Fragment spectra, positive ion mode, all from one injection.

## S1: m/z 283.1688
strong (>30%): 107.049 [C7H7O+] 189.128 [C13H17O+ loss of C6H6O] 283.170 [precursor]
medium (5-30%): 108.052 123.123 125.100 133.065 [C9H9O+] 135.037 138.045 138.090 139.117 147.082 [C10H11O+] 161.100 183.129 193.098 231.124 238.193 245.021 245.049 246.116 251.169 265.076 265.105 265.128 265.148 265.190 267.163
weak (<5%): 107.079 120.088 168.067 173.096 [C12H13O+] 175.113 [C12H15O+] 190.127 220.141 221.114 267.028
What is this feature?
The ion is C19H23O2+. Observed at 217 s.

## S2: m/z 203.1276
strong (>30%): 203.129 [precursor]
medium (5-30%): 111.082 [C7H11O+ loss of C3H8O3] 139.075 [C8H11O2+ loss of C2H8O2] 157.086 [C8H13O3+ loss of C2H6O] 157.124 [C9H17O2+ loss of CH2O2] 185.116 [C10H17O3+ loss of H2O]
weak (<5%): 83.086 [C6H11+] 93.069 [C7H9+] 95.085 [C7H11+] 97.064 [C6H9O+] 97.101 [C7H13+] 107.085 [C8H11+ loss of C2H8O4] 115.104 125.095 [C8H13O+ loss of C2H6O3] 126.104 129.089 138.908 139.112 [C9H15O+ loss of CH2O2 + H2O] 141.073 153.089 157.002 158.091 158.121 167.098 167.144 175.098 [C8H15O4+ loss of C2H4] 185.090 186.113 186.152 187.093 189.134 198.120
Identity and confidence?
The ion is C10H19O4+. Observed at 232 s.

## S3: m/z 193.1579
strong (>30%): 133.104 135.116 [C10H15+ loss of C3H6O] 193.158 [precursor]
medium (5-30%): 91.056 [C7H7+] 93.070 [C7H9+] 95.086 [C7H11+ loss of C6H10O] 107.089 109.098 111.114 113.083 119.086 [C9H11+ loss of C4H10O] 123.116 [C9H15+ loss of C4H6O] 125.097 [C8H13O+ loss of C5H8] 136.087 136.124 137.095 [C9H13O+ loss of C4H8] 138.097 139.077 159.112 161.943 162.065 167.144 [C11H19O+ loss of C2H2] 175.120 175.148 [C13H19+ loss of H2O] 176.152 189.043
Which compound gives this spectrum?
The ion is C13H21O+. Observed at 251 s.
Ranked candidates for C13H20O [M+H]+: 0.23 beta-ionone, CC(=O)C=CC1=C(C)CCCC1(C)C | 0.11 Ionone, CC(=O)C=CC1C(C)=CCCC1(C)C | 0.10 pseudoionone, CC(=O)C=CC=C(C)CCC=C(C)C | 0.04 CC(=O)CCC1=C(C)C=CCC1(C)C | 0.03 4-(2,3,3-trimethylcyclohexen-1-yl)but-3-en-2-one, CC(=O)C=CC1=C(C)C(C)(C)CCC1 | 0.49 other

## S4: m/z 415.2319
strong (>30%): 415.235 [precursor]
medium (5-30%): 97.102 [C7H13+] 123.079 [C8H11O+] 125.096 [C8H13O+] 171.102 [C9H15O3+] 189.114 [C9H17O4+] 227.128 [C12H19O4+] 245.140 [C12H21O5+] 397.223 [C21H33O7+ loss of H2O]
weak (<5%): 99.048 100.083 107.088 109.097 143.072 [C7H11O3+] 153.092 [C9H13O2+] 167.107 [C10H15O2+] 183.100 [C10H15O3+] 185.186 190.112 191.069 [C11H11O3+] 194.126 227.087 [C18H11+] 228.138 254.199 257.138 [C13H21O5+] 291.119 303.102 308.161 355.189 357.140 379.267 381.197 381.279 398.229 399.265 413.246
Annotation?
The ion is C21H35O8+. Possibly formed in the source. Observed at 258 s.

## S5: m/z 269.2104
strong (>30%): 121.102 [C9H13+] 135.115 [C10H15+] 205.195 [C15H25+ loss of CH2O2 + H2O] 215.181 [C16H23+ loss of 3 H2O] 233.191 [C16H25O+ loss of 2 H2O] 251.200 [C16H27O2+ loss of H2O]
medium (5-30%): 93.074 95.086 [C7H11+] 98.016 107.085 [C8H11+] 109.101 [C8H13+] 110.106 123.099 133.101 [C10H13+] 135.139 153.091 [C9H13O2+] 155.145 [C10H19O+] 157.117 159.120 161.083 163.111 165.122 178.149 183.175 [C12H23O+ loss of C4H6O2] 187.145 193.152 197.157 206.194 206.232 216.179 223.208 [C15H27O+ loss of CH2O2] 233.063 233.229 251.229 252.204 269.209 [precursor]
Annotation?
The ion is C16H29O3+. Observed at 360 s.

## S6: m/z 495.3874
strong (>30%): 89.061 [C4H9O2+] 133.087 [C6H13O3+] 177.112 [C8H17O4+] 257.249 [C16H33O2+] 301.276 [C18H37O3+] 327.201 [C14H31O8+] 495.388 [precursor]
medium (5-30%): 85.099 95.086 [C7H11+] 99.119 [C7H15+] 107.072 [C4H11O3+] 111.117 [C8H15+] 117.093 125.133 [C9H17+] 134.087 169.000 169.198 181.124 [C11H17O2+] 196.129 213.219 214.227 221.138 [C10H21O5+] 239.146 [C10H23O6+] 245.161 258.198 258.248 283.185 284.175 293.212 302.275 328.203 339.185 363.319 407.338 [C22H47O6+ loss of C4H8O2] 477.295 493.300
What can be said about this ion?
Likely formula C26H54O8 ([M+H]+, ion C26H55O8+). Observed at 399 s.
Ranked candidates for C26H54O8 [M+H]+: 0.48 Dodecylheptaglycol, CCCCCCCCCCCCOCCOCCOCCOCCOCCOCCOCCO | 0.52 other

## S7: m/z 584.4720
strong (>30%): 567.446 [C30H63O9+ loss of NH3] 584.475 [precursor]
medium (5-30%): 89.060 [C4H9O2+] 133.088 177.111 [C8H17O4+] 269.246 [C17H33O2+] 371.225 [C16H35O9+] 501.378 502.377 568.451
weak (<5%): 87.044 [C4H7O2+] 90.062 111.117 [C8H15+] 113.135 117.082 126.140 134.088 148.118 173.102 178.116 197.233 221.139 [C10H21O5+] 265.170 268.152 270.251 281.252 285.279 [C18H37O2+] 294.280 [C19H36NO+] 309.280 [C20H37O2+] 328.189 329.308 372.238 457.351 479.390 [C26H55O7+] 556.748 570.465
What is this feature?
The ion is C30H66NO9+. Observed at 436 s.

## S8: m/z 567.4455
strong (>30%): 89.062 [C4H9O2+] 133.086 [C6H13O3+] 177.113 [C8H17O4+] 567.446 [precursor]
medium (5-30%): 90.063 97.101 [C7H13+] 99.117 [C7H15+] 107.058 113.140 117.094 125.133 [C9H17+] 135.076 155.182 161.121 195.124 [C8H19O5+] 197.229 221.137 [C10H21O5+] 222.187 239.146 [C10H23O6+] 241.253 [C16H33O+] 269.249 [C17H33O2+] 283.176 [C12H27O7+] 285.280 [C18H37O2+] 304.216 329.303 [C20H41O3+] 353.223 355.208 371.159 371.227 [C16H35O9+] 435.362 461.262 461.381 [C26H53O6+] 479.400 [C26H55O7+ loss of C4H8O2] 498.400 523.424 [C28H59O8+ loss of C2H4O] 524.428
Best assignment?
Likely formula C30H62O9 ([M+H]+, ion C30H63O9+). Observed at 439 s.
Ranked candidates for C30H62O9 [M+H]+: 0.49 CCCCCCCCCCCCCCOCCOCCOCCOCCOCCOCCOCCOCCO | 0.51 other

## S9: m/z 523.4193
strong (>30%): 89.060 133.086 177.111 327.203 [C14H31O8+] 523.420 [precursor]
medium (5-30%): 83.086 [C6H11+] 85.066 [C5H9O+] 85.101 [C6H13+] 99.115 [C7H15+] 117.089 128.041 128.134 135.103 [C6H15O3+] 175.137 177.082 178.117 197.225 [C14H29+] 219.119 221.138 223.225 241.256 265.168 281.249 [C18H33O2+] 283.178 [C12H27O7+] 285.246 285.280 [C18H37O2+] 286.279 309.194 [C14H29O7+] 328.206 329.226 329.307 [C20H41O3+] 330.318 345.117 364.277 383.186 497.399
What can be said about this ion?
Likely formula C28H58O8 ([M+H]+, ion C28H59O8+). Observed at 439 s.
Ranked candidates for C28H58O8 [M+H]+: 0.45 CCCCCCCCCCCCCCOCCOCCOCCOCCOCCOCCOCCO | 0.55 other

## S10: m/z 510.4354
strong (>30%): 133.086 493.412 [C27H57O7+ loss of NH3] 494.413 510.437 [precursor]
medium (5-30%): 85.103 [C6H13+] 89.060 89.079 97.101 [C7H13+] 101.062 113.132 [C8H17+] 117.093 [C6H13O2+] 119.093 127.150 128.149 131.054 135.171 143.086 [C11H11+] 149.055 156.184 177.111 181.119 205.127 211.242 [C15H31+] 212.151 221.150 239.152 283.125 283.176 [C12H27O7+] 283.249 284.190 299.298 302.177 335.248 405.358 [C23H49O5+] 427.348 495.423
What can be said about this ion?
The ion is C27H60NO7+. Another ion of the same compound would help confirm this. Observed at 458 s.

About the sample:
Source: Homo sapiens
Mass spectrometer: maXis
Study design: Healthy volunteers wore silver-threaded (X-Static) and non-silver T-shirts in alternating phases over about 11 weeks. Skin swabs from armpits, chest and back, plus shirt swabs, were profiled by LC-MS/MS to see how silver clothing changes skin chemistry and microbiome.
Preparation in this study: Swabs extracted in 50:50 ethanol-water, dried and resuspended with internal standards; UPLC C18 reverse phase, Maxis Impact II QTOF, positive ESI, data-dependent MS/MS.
Clinical group: healthy
Method: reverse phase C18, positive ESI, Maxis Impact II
Time: Week 9
Material: skin swab, upper back
Data set: Lululemon clothes study
Keywords: clothes, beauty
MassIVE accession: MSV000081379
